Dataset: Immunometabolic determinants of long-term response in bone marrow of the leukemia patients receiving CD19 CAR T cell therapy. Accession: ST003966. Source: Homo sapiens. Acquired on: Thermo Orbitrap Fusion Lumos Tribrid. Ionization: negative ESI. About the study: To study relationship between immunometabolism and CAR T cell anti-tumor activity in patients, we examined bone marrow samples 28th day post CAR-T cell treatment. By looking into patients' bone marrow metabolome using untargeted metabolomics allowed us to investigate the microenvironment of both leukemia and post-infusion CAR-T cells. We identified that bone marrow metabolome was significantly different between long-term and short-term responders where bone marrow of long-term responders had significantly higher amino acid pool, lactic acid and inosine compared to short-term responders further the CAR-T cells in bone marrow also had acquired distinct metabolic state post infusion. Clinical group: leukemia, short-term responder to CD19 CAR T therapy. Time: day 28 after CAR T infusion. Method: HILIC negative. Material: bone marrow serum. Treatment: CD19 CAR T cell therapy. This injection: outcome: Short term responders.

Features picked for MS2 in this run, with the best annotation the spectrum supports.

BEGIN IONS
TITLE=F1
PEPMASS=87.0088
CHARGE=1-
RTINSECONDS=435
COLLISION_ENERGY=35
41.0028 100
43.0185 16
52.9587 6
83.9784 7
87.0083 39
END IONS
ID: Composition C3H3O3-; not identified further. May be an in-source fragment. Confidence 1.00.
Peak formulas, by exact mass: 87.0083 = precursor | 43.0185 = C2H3O- loss of CO2 | 41.0028 = C2HO- loss of CH2O2

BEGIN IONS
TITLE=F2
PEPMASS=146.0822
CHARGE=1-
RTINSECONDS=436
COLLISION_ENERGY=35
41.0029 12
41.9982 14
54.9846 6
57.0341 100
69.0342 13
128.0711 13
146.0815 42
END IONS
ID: Ion C6H12NO3-, likely [M-H]- of C6H13NO3; structure open. Confidence 0.99.
Peak formulas, by exact mass: 146.0815 = precursor | 128.0711 = C6H10NO2- loss of H2O | 69.0342 = C4H5O- loss of C2H7NO2 | 57.0341 = C3H5O- loss of C3H7NO2 | 41.9982 = CNO- loss of C5H12O2 | 41.0029 = C2HO- loss of C4H11NO2
Ranked candidates for C6H13NO3 [M-H]-: 4-hydroxy-leucine, CC(C)(O)CC(N)C(=O)O, p=0.26 | 2-amino-4-hydroxyhexanoic acid, CCC(O)CC(N)C(=O)O, p=0.06 | other, p=0.68

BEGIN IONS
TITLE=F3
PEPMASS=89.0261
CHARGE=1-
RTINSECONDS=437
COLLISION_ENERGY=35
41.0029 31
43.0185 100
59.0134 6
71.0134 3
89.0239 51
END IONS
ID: Composition C3H5O3-; not identified further. Confidence 0.92.
Peak formulas, by exact mass: 89.0239 = precursor | 59.0134 = C2H3O2- loss of CH2O | 43.0185 = C2H3O- loss of CH2O2 | 41.0029 = C2HO- loss of CH4O2

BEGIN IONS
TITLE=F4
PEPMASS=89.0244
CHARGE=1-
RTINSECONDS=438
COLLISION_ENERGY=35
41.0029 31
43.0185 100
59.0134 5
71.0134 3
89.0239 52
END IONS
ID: Composition C3H5O3-; not identified further. Confidence 1.00.
Peak formulas, by exact mass: 89.0239 = precursor | 59.0134 = C2H3O2- loss of CH2O | 43.0185 = C2H3O- loss of CH2O2 | 41.0029 = C2HO- loss of CH4O2

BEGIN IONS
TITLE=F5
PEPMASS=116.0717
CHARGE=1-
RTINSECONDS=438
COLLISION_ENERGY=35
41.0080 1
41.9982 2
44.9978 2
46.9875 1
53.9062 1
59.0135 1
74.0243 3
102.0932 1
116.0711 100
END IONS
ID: Ion C5H10NO2-, likely [M-H]- of C5H11NO2; structure open. Class: Carboxylic acids and derivatives. Confidence 0.95.
Peak formulas, by exact mass: 116.0711 = precursor | 74.0243 = C2H4NO2- loss of C3H6 | 59.0135 = C2H3O2- loss of C3H7N | 44.9978 = CHO2- loss of C4H9N | 41.9982 = CNO- loss of C4H10O
Ranked candidates for C5H11NO2 [M-H]-: 2-(propylamino)acetic acid, CCCNCC(=O)O, p=0.08 | 2-(propan-2-ylamino)acetic acid, CC(C)NCC(=O)O, p=0.06 | other, p=0.86

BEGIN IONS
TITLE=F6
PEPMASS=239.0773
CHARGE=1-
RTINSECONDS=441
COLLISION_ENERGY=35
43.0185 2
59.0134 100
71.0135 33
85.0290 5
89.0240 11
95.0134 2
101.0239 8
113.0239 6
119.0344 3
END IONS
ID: Composition C8H15O8-; not identified further. Confidence 0.99.
Peak formulas, by exact mass: 113.0239 = C5H5O3- loss of C3H10O5 | 101.0239 = C4H5O3- loss of C4H10O5 | 89.0240 = C3H5O3- loss of C5H10O5 | 85.0290 = C4H5O2- loss of C4H10O6 | 71.0135 = C3H3O2- loss of C5H12O6 | 59.0134 = C2H3O2- loss of C6H12O6

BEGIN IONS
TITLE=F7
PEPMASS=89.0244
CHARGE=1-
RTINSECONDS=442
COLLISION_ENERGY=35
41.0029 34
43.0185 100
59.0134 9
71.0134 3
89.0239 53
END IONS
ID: Composition C3H5O3-; not identified further. Confidence 1.00.
Peak formulas, by exact mass: 89.0239 = precursor | 59.0134 = C2H3O2- loss of CH2O | 43.0185 = C2H3O- loss of CH2O2 | 41.0029 = C2HO- loss of CH4O2

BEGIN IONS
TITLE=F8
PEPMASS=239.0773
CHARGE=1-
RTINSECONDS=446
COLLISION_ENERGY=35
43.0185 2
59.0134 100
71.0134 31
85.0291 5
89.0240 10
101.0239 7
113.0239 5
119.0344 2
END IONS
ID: Composition C8H15O8-; not identified further. Confidence 0.99.
Peak formulas, by exact mass: 113.0239 = C5H5O3- loss of C3H10O5 | 101.0239 = C4H5O3- loss of C4H10O5 | 89.0240 = C3H5O3- loss of C5H10O5 | 85.0291 = C4H5O2- loss of C4H10O6 | 71.0134 = C3H3O2- loss of C5H12O6 | 59.0134 = C2H3O2- loss of C6H12O6

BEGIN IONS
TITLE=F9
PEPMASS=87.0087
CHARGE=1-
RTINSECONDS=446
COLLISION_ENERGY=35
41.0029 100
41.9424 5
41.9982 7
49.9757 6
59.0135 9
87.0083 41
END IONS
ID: Composition C3H3O3-; not identified further. May be an in-source fragment. Confidence 1.00.
Peak formulas, by exact mass: 87.0083 = precursor | 59.0135 = C2H3O2- loss of CO | 41.0029 = C2HO- loss of CH2O2

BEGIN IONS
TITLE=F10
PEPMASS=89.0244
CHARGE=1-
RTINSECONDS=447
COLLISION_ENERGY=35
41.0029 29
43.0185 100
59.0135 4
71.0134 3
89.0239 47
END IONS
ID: Composition C3H5O3-; not identified further. Confidence 1.00.
Peak formulas, by exact mass: 89.0239 = precursor | 43.0185 = C2H3O- loss of CH2O2 | 41.0029 = C2HO- loss of CH4O2

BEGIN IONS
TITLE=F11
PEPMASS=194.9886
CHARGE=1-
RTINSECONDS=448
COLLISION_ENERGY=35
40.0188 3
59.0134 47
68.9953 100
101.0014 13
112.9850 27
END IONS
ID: No confident match or formula.

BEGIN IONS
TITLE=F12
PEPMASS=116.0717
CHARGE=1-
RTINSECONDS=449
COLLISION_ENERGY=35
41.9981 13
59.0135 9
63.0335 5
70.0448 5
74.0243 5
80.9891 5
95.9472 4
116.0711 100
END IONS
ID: Ion C5H10NO2-, likely [M-H]- of C5H11NO2; structure open. Confidence 0.96.
Peak formulas, by exact mass: 116.0711 = precursor | 74.0243 = C2H4NO2- loss of C3H6 | 59.0135 = C2H3O2- loss of C3H7N | 41.9981 = CNO- loss of C4H10O

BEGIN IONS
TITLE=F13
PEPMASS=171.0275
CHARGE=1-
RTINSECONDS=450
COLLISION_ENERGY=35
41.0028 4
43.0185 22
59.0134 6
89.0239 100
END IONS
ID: Composition C5H8NaO5-; not identified further. Another ion of the same compound would help confirm this. Confidence 0.97.
Peak formulas, by exact mass: 89.0239 = C3H5O3- loss of C2H3NaO2 | 59.0134 = C2H3O2- loss of C3H5NaO3 | 43.0185 = C2H3O- loss of C3H5NaO4

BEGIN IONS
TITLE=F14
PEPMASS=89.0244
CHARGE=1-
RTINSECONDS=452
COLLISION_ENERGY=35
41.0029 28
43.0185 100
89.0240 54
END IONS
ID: Composition C3H5O3-; not identified further. Confidence 1.00.
Peak formulas, by exact mass: 89.0240 = precursor | 43.0185 = C2H3O- loss of CH2O2 | 41.0029 = C2HO- loss of CH4O2

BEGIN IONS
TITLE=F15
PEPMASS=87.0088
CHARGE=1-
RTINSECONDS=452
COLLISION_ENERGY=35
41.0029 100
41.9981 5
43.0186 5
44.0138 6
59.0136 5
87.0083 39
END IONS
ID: Composition C3H3O3-; not identified further. Confidence 1.00.
Peak formulas, by exact mass: 87.0083 = precursor | 59.0136 = C2H3O2- loss of CO | 43.0186 = C2H3O- loss of CO2 | 41.0029 = C2HO- loss of CH2O2

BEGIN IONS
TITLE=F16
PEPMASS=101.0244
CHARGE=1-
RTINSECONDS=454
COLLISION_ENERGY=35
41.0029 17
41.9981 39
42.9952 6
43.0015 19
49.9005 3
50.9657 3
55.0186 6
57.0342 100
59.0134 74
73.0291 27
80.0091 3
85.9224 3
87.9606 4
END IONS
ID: Composition C4H5O3-; not identified further. Confidence 1.00.
Peak formulas, by exact mass: 73.0291 = C3H5O2- loss of CO | 59.0134 = C2H3O2- loss of C2H2O | 57.0342 = C3H5O- loss of CO2 | 55.0186 = C3H3O- loss of CH2O2 | 41.0029 = C2HO- loss of C2H4O2

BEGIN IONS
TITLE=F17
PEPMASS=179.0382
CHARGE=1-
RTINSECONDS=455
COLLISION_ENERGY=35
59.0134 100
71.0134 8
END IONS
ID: Ion C6H11O4S-, likely [M-H]- of C6H12O4S; structure open. Class: Organooxygen compounds. Confidence 0.97.
Peak formulas, by exact mass: 71.0134 = C3H3O2- loss of C3H8O2S | 59.0134 = C2H3O2- loss of C4H8O2S

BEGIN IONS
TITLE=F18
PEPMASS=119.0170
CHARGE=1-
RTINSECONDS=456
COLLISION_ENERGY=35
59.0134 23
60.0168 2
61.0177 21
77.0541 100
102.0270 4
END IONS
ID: No annotation.

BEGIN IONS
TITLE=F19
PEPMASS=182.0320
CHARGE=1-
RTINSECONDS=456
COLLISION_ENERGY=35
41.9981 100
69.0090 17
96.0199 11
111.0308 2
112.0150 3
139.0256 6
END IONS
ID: Ion C5H4N5O3-, likely [M-H]- of C5H5N5O3; structure open. Confidence 0.99.
Peak formulas, by exact mass: 139.0256 = C4H3N4O2- loss of HNCO | 96.0199 = C3H2N3O- loss of C2H2N2O2 | 69.0090 = C2HN2O- loss of C3H3N3O2 | 41.9981 = CNO- loss of C4H4N4O2
Ranked candidates for C5H5N5O3 [M-H]-: Spiroiminodihydantoin, NC1=NC2(NC(=O)NC2=O)C(=O)N1, p=0.23 | 5-amino-3,7-dihydropurine-2,6,8-trione, NC12NC(=O)N=C1NC(=O)NC2=O, p=0.12 | 2-amino-4-hydroxy-1,9-dihydropurine-6,8-dione, NC1=NC2(O)NC(=O)N=C2C(=O)N1, p=0.05 | other, p=0.60

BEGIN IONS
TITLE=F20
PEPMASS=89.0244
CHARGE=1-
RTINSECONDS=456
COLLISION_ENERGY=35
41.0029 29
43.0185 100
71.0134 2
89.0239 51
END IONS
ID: Composition C3H5O3-; not identified further. Confidence 1.00.
Peak formulas, by exact mass: 89.0239 = precursor | 43.0185 = C2H3O- loss of CH2O2 | 41.0029 = C2HO- loss of CH4O2

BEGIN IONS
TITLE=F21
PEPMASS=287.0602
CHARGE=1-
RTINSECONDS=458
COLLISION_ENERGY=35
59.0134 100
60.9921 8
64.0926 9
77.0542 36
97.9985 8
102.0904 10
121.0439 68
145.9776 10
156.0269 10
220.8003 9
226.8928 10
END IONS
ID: Not annotated.

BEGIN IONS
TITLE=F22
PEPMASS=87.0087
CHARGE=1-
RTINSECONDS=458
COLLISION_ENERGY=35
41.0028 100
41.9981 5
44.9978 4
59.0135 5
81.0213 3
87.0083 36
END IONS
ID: Composition C3H3O3-; not identified further. Confidence 1.00.
Peak formulas, by exact mass: 87.0083 = precursor | 59.0135 = C2H3O2- loss of CO | 44.9978 = CHO2- loss of C2H2O | 41.0028 = C2HO- loss of CH2O2

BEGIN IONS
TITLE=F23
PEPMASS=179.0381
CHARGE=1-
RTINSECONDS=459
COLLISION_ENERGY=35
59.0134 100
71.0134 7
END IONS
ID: Ion C6H11O4S-, likely [M-H]- of C6H12O4S; structure open. Class: Organooxygen compounds. Confidence 0.97.
Peak formulas, by exact mass: 71.0134 = C3H3O2- loss of C3H8O2S | 59.0134 = C2H3O2- loss of C4H8O2S

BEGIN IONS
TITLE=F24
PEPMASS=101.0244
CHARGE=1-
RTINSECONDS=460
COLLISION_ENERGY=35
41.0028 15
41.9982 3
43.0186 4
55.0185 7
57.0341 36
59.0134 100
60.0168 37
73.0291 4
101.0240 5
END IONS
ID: Composition C4H5O3-; not identified further. Confidence 1.00.
Peak formulas, by exact mass: 101.0240 = precursor | 59.0134 = C2H3O2- loss of C2H2O | 57.0341 = C3H5O- loss of CO2 | 55.0185 = C3H3O- loss of CH2O2 | 41.0028 = C2HO- loss of C2H4O2

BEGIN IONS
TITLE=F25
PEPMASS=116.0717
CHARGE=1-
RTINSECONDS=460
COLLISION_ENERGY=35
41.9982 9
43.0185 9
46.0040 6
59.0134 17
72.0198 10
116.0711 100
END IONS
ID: Ion C5H10NO2-, likely [M-H]- of C5H11NO2; structure open. Class: Carboxylic acids and derivatives. Confidence 0.99.
Peak formulas, by exact mass: 116.0711 = precursor | 59.0134 = C2H3O2- loss of C3H7N | 43.0185 = C2H3O- loss of C3H7NO | 41.9982 = CNO- loss of C4H10O
Ranked candidates for C5H11NO2 [M-H]-: 3-amino-3-methylbutanoate, CC(C)(N)CC(=O)O, p=0.04 | 3-ammoniopentanoate, CCC(N)CC(=O)O, p=0.04 | 3-(dimethylazaniumyl)propanoate, CN(C)CCC(=O)O, p=0.03 | other, p=0.89
